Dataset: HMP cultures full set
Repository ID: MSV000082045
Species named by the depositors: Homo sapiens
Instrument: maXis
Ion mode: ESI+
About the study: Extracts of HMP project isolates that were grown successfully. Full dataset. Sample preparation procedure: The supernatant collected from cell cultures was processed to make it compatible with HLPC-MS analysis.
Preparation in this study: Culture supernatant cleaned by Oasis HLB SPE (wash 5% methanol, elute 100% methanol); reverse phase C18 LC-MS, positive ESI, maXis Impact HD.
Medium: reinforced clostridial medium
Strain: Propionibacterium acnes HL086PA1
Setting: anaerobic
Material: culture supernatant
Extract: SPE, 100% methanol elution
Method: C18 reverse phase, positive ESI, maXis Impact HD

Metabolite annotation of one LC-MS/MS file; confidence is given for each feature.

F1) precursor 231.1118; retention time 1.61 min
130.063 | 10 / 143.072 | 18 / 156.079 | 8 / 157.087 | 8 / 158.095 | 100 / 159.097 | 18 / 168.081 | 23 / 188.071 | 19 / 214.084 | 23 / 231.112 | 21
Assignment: [M+H]+ of C13H14N2O2. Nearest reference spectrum Tetrahydroharman-3-carboxylic acid, CC1NC(C(=O)O)Cc2c1[nH]c1ccccc21; the fit is partial, so an isomer is as likely. Class: Alkaloids and derivatives > Harmala alkaloids.
Peak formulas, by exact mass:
130.063 C9H8N+
143.072 C10H9N+•
156.079 C11H10N+ (loss of C2H5NO2)
158.095 C11H12N+ (loss of C2H3NO2)
168.081 C12H10N+ (loss of CH5NO2)
214.084 C13H12NO2+ (loss of NH3)
231.112 C13H15N2O2+ (precursor)

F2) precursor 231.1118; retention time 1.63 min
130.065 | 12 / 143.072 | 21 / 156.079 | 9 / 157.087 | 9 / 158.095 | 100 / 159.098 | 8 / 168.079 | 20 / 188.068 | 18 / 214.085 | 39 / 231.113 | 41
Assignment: [M+H]+, C13H14N2O2, CC1NC(C(=O)O)Cc2c1[nH]c1ccccc21, Tetrahydroharman-3-carboxylic acid [level 2]. Class: Alkaloids and derivatives > Harmala alkaloids.
Peak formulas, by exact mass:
130.065 C9H8N+ indolylmethyl (quinolinium)
143.072 C10H9N+•
156.079 C11H10N+ (loss of C2H5NO2)
158.095 C11H12N+ (loss of C2H3NO2)
168.079 C12H10N+ (loss of CH5NO2)
188.068 C11H10NO2+ (loss of C2H5N)
214.085 C13H12NO2+ (loss of NH3)
231.113 C13H15N2O2+ (precursor)

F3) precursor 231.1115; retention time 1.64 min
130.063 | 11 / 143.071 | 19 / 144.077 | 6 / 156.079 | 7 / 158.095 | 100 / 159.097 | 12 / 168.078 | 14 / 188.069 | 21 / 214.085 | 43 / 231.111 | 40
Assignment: Putatively Tetrahydroharman-3-carboxylic acid (C13H14N2O2, [M+H]+): CC1NC(C(=O)O)Cc2c1[nH]c1ccccc21. Belongs to Alkaloids and derivatives > Harmala alkaloids.
Peak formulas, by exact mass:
130.063 C9H8N+ indolylmethyl (quinolinium)
143.071 C10H9N+•
156.079 C11H10N+ (loss of C2H5NO2)
158.095 C11H12N+ (loss of C2H3NO2)
188.069 C11H10NO2+ (loss of C2H5N)
214.085 C13H12NO2+ (loss of NH3)
231.111 C13H15N2O2+ (precursor)

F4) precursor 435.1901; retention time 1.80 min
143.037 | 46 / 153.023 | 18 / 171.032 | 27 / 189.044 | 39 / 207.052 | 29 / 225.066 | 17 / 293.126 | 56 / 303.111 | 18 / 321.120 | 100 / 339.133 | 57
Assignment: Unassigned.

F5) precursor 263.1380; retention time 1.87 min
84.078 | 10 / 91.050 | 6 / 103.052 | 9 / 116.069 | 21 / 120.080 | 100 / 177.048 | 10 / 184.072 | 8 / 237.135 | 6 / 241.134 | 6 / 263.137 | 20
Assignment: Ion C14H19N2O3+, likely [M+H]+ of C14H18N2O3; structure open. Likely class: Carboxylic acids and derivatives.
Peak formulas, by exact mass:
91.050 C2H7N2O2+
103.052 C8H7+
116.069 C5H10NO2+
120.080 C8H10N+
263.137 C14H19N2O3+ (precursor)

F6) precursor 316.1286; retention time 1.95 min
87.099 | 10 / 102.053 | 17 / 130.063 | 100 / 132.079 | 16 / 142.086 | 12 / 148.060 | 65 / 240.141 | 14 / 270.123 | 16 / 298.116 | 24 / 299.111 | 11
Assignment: Ion C16H18N3O4+, likely [M+H]+ of C16H17N3O4; structure open.
Peak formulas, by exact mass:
102.053 C4H8NO2+
130.063 C9H8N+
132.079 C9H10N+
142.086 C7H12NO2+
148.060 C5H10NO4+
270.123 C15H16N3O2+ (loss of CH2O2)
298.116 C16H16N3O3+ (loss of H2O)

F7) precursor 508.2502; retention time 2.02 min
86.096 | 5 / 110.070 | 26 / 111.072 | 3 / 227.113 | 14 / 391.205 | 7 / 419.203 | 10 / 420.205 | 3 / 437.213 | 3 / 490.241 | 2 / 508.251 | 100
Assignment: Ion C22H34N7O7+, likely [M+H]+ of C22H33N7O7; structure open. Likely class: Polypeptides.
Peak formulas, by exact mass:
86.096 C5H12N+
110.070 C5H8N3+
227.113 C9H15N4O3+
391.205 C18H27N6O4+
437.213 C19H29N6O6+ (loss of C3H5NO)
508.251 C22H34N7O7+ (precursor)
Ranked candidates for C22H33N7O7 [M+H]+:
CCC(C)C(NC(=O)CNC(=O)C1CCC(=O)N1)C(=O)NC(Cc1cnc[nH]1)C(=O)NC(C)C(=O)O (in silico), p=21%
other, p=79%

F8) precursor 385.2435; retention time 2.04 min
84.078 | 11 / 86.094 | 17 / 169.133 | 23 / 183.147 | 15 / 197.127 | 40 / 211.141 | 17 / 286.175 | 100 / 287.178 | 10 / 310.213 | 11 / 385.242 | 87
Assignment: Ion C18H33N4O5+, likely [M+H]+ of C18H32N4O5; structure open. Likely class: Polypeptides.
Peak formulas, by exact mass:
169.133 C9H17N2O+
183.147 C10H19N2O+
197.127 C10H17N2O2+
385.242 C18H33N4O5+ (precursor)
Ranked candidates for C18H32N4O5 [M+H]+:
CC(C)CC(NC(=O)C1CCCN1C(=O)C(N)C(C)C)C(=O)NCC(=O)O (in silico), p=15%
CCC(C)C(NC(=O)C1CCCN1C(=O)C(N)C(C)C)C(=O)NCC(=O)O (in silico), p=4%
other, p=81%

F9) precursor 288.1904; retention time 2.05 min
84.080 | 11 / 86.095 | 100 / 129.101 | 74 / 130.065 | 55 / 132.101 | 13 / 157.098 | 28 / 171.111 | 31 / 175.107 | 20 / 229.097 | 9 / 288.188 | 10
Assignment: Ion C13H26N3O4+, likely [M+H]+ of C13H25N3O4; structure open.
Peak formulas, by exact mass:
84.080 C5H10N+
86.095 C5H12N+
129.101 C6H13N2O+
130.065 C9H8N+
132.101 C6H14NO2+
171.111 C8H15N2O2+
175.107 C7H15N2O3+
288.188 C13H26N3O4+ (precursor)
Ranked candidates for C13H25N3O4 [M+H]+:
Gly-Val-Leu, CC(C)CC(NC(=O)C(NC(=O)CN)C(C)C)C(=O)O, p=10%
Gly-Leu-Val, CC(C)CC(NC(=O)CN)C(=O)NC(C(=O)O)C(C)C, p=8%
Leu-Gly-Val, CC(C)CC(N)C(=O)NCC(=O)NC(C(=O)O)C(C)C, p=7%
Gly-Ile-Val, CCC(C)C(NC(=O)CN)C(=O)NC(C(=O)O)C(C)C, p=6%
Gly-Val-Ile, CCC(C)C(NC(=O)C(NC(=O)CN)C(C)C)C(=O)O, p=5%
other, p=64%

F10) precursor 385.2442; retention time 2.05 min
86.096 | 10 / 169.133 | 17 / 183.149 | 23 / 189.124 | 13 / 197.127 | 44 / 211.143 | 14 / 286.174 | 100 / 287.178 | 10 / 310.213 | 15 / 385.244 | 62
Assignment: Ion C18H33N4O5+, likely [M+H]+ of C18H32N4O5; structure open. Likely class: Polypeptides.
Peak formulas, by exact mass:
86.096 C5H12N+
169.133 C9H17N2O+
183.149 C10H19N2O+
189.124 C11H15N3+•
197.127 C10H17N2O2+
211.143 C11H19N2O2+
286.174 C13H24N3O4+ (loss of C5H9NO)
385.244 C18H33N4O5+ (precursor)
Ranked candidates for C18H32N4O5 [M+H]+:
CC(C)CC(NC(=O)C1CCCN1C(=O)C(N)C(C)C)C(=O)NCC(=O)O (in silico), p=15%
CCC(C)C(NC(=O)C1CCCN1C(=O)C(N)C(C)C)C(=O)NCC(=O)O (in silico), p=4%
other, p=81%

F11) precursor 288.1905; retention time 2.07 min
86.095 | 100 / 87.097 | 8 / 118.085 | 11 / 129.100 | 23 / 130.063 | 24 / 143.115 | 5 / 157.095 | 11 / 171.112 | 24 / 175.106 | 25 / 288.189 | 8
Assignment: Ion C13H26N3O4+, likely [M+H]+ of C13H25N3O4; structure open.
Peak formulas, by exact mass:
86.095 C5H12N+
118.085 C5H12NO2+
129.100 C6H13N2O+
130.063 C9H8N+
157.095 C7H13N2O2+
171.112 C8H15N2O2+
175.106 C7H15N2O3+
288.189 C13H26N3O4+ (precursor)
Ranked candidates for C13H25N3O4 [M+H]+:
Gly-Val-Leu, CC(C)CC(NC(=O)C(NC(=O)CN)C(C)C)C(=O)O, p=10%
Gly-Leu-Val, CC(C)CC(NC(=O)CN)C(=O)NC(C(=O)O)C(C)C, p=8%
Leu-Gly-Val, CC(C)CC(N)C(=O)NCC(=O)NC(C(=O)O)C(C)C, p=7%
Gly-Ile-Val, CCC(C)C(NC(=O)CN)C(=O)NC(C(=O)O)C(C)C, p=6%
Gly-Val-Ile, CCC(C)C(NC(=O)C(NC(=O)CN)C(C)C)C(=O)O, p=5%
other, p=64%

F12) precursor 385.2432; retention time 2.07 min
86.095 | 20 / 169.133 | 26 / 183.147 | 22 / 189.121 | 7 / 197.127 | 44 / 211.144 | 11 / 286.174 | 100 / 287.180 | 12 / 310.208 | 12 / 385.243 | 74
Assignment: Ion C18H33N4O5+, likely [M+H]+ of C18H32N4O5; structure open. Likely class: Polypeptides.
Peak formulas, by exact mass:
86.095 C5H12N+
169.133 C9H17N2O+
183.147 C10H19N2O+
189.121 C8H17N2O3+
197.127 C10H17N2O2+
211.144 C11H19N2O2+
286.174 C13H24N3O4+ (loss of C5H9NO)
310.208 C16H28N3O3+ (loss of C2H5NO2)
385.243 C18H33N4O5+ (precursor)
Ranked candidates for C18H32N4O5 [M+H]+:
CC(C)CC(NC(=O)C1CCCN1C(=O)C(N)C(C)C)C(=O)NCC(=O)O (in silico), p=15%
CCC(C)C(NC(=O)C1CCCN1C(=O)C(N)C(C)C)C(=O)NCC(=O)O (in silico), p=4%
other, p=81%

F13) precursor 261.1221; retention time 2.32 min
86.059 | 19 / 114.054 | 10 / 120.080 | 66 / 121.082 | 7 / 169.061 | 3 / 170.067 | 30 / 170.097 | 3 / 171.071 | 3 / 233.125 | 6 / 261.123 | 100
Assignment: Tentative: cyclo(Phe-4-Hyp) (C14H16N2O3, [M+H]+), O=C1NC(Cc2ccccc2)C(=O)N2CC(O)CC12, or a close isomer. Compound class: Carboxylic acids and derivatives.
Peak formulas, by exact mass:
114.054 C5H8NO2+
120.080 C8H10N+
170.067 C7H10N2O3+•
233.125 C13H17N2O2+ (loss of CO)
261.123 C14H17N2O3+ (precursor)

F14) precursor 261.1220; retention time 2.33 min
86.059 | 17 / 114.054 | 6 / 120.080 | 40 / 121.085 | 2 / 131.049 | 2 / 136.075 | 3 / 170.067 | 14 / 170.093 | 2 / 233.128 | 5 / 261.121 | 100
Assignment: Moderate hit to cyclo(Phe-4-Hyp), c1ccc(CC2NC(=O)C3CC(O)CN3C2=O)cc1; C14H16N2O3 as [M+H]+. The formula is firmer than the structure. Belongs to Organic acids and derivatives / Carboxylic acids and derivatives.
Peak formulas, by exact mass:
114.054 C5H8NO2+
120.080 C8H10N+
131.049 C9H7O+
170.067 C7H10N2O3+•
233.128 C13H17N2O2+ (loss of CO)
261.121 C14H17N2O3+ (precursor)

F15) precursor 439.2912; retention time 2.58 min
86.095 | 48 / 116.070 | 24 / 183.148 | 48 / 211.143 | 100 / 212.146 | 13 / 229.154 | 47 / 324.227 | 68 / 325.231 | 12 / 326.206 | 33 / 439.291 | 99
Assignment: Ion C22H39N4O5+, likely [M+H]+ of C22H38N4O5; structure open. Likely class: Polypeptides.
Peak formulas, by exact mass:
86.095 C5H12N+
116.070 C5H10NO2+
183.148 C10H19N2O+
211.143 C11H19N2O2+
229.154 C11H21N2O3+
439.291 C22H39N4O5+ (precursor)
Ranked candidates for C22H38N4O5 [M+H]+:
CC(C)CC(N)C(=O)N1CCCC1C(=O)NC(CC(C)C)C(=O)N1CCCC1C(=O)O (in silico), p=7%
CCC(C)C(N)C(=O)N1CCCC1C(=O)NC(CC(C)C)C(=O)N1CCCC1C(=O)O (in silico), p=4%
CCC(C)C(NC(=O)C1CCCN1C(=O)C(N)CC(C)C)C(=O)N1CCCC1C(=O)O (in silico), p=3%
other, p=86%

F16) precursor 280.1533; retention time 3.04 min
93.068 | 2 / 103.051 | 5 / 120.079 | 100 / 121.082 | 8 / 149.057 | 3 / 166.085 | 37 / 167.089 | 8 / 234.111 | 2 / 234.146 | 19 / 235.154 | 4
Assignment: Composition C15H22NO4+; not identified further. Likely class: Carboxylic acids and derivatives.
Peak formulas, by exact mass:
120.079 C8H10N+
166.085 C9H12NO2+
234.146 C14H20NO2+ (loss of CH2O2)

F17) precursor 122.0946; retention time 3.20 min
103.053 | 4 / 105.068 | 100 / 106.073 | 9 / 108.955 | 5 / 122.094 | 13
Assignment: Composition C8H12N+; not identified further.
Peak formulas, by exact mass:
105.068 C8H9+ (loss of NH3)

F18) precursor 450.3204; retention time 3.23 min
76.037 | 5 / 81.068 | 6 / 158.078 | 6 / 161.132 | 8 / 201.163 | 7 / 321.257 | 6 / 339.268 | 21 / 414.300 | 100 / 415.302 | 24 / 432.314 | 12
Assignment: Tentative: Glycoursodeoxycholic acid (C26H43NO5, [M+H]+), CC(CCC(=O)NCC(=O)O)C1CCC2C3C(O)CC4CC(O)CCC4(C)C3CCC12C, or a close isomer. The isomer Glycohyodeoxycholic acid (CC(CCC(=O)NCC(=O)O)C1CCC2C3CC(O)C4CC(O)CCC4(C)C3CCC12C) fits about as well. Belongs to Lipids and lipid-like molecules > Steroids and steroid derivatives.
Peak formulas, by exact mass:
161.132 C12H17+
201.163 C15H21+
321.257 C24H33+
339.268 C24H35O+
414.300 C26H40NO3+ (loss of 2 H2O)

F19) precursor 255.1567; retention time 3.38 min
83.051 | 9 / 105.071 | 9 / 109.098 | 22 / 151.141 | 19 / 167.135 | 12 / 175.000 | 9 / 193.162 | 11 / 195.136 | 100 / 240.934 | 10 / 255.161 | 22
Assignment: Composition C12H24NaO4+; not identified further.
Peak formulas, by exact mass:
195.136 C12H19O2+ (loss of H5NaO2)

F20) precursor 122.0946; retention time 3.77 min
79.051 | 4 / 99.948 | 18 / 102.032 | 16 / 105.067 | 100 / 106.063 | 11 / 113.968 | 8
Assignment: Unassigned.

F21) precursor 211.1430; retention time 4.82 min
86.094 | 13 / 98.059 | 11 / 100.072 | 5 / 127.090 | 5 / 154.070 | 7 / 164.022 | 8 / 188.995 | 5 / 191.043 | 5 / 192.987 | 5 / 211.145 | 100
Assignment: No confident match or formula.

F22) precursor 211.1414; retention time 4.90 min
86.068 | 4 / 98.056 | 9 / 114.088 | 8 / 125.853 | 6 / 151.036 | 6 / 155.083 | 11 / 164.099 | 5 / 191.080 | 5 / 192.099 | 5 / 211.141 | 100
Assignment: Not annotated.

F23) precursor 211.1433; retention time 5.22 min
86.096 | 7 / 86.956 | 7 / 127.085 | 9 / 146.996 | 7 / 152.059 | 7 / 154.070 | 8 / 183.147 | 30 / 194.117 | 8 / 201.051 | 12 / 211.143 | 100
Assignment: Ion C11H19N2O2+, likely [M+H]+ of C11H18N2O2; structure open. Likely class: Carboxylic acids and derivatives.
Peak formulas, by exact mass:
86.096 C5H12N+
127.085 C6H11N2O+ (loss of C5H8O)
183.147 C10H19N2O+ (loss of CO)
194.117 C11H16NO2+ (loss of NH3)
211.143 C11H19N2O2+ (precursor)
Ranked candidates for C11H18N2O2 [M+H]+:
Cyclo(proline-leucine), CC(C)CC1NC(=O)C2CCCN2C1=O, p=37%
other, p=63%

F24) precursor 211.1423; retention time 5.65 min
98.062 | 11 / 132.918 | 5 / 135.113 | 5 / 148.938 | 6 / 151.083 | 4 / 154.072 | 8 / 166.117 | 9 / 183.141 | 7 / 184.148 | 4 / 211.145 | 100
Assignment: Not annotated.

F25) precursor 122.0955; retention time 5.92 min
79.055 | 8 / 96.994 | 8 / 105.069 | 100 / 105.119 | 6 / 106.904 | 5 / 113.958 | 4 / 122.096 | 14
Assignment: Composition C8H12N+; not identified further. Likely class: Benzene and substituted derivatives.
Peak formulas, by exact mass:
105.069 C8H9+ (loss of NH3)
122.096 C8H12N+ (precursor)

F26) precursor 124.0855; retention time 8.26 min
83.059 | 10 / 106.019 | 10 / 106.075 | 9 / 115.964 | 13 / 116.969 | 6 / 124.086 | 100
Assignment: Unknown.

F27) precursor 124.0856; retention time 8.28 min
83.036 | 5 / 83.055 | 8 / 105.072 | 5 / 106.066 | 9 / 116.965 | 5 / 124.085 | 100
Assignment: Unknown.

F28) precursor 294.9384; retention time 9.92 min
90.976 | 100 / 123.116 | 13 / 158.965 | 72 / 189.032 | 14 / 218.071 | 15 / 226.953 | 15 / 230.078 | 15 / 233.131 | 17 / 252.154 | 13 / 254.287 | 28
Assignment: No annotation.

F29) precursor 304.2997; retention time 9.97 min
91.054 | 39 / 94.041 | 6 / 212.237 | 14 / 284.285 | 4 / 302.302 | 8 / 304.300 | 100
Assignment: Composition C21H38N+; not identified further. Likely class: Benzene and substituted derivatives.
Peak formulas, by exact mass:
91.054 C7H7+
212.237 C14H30N+ (loss of C7H8)
304.300 C21H38N+ (precursor)
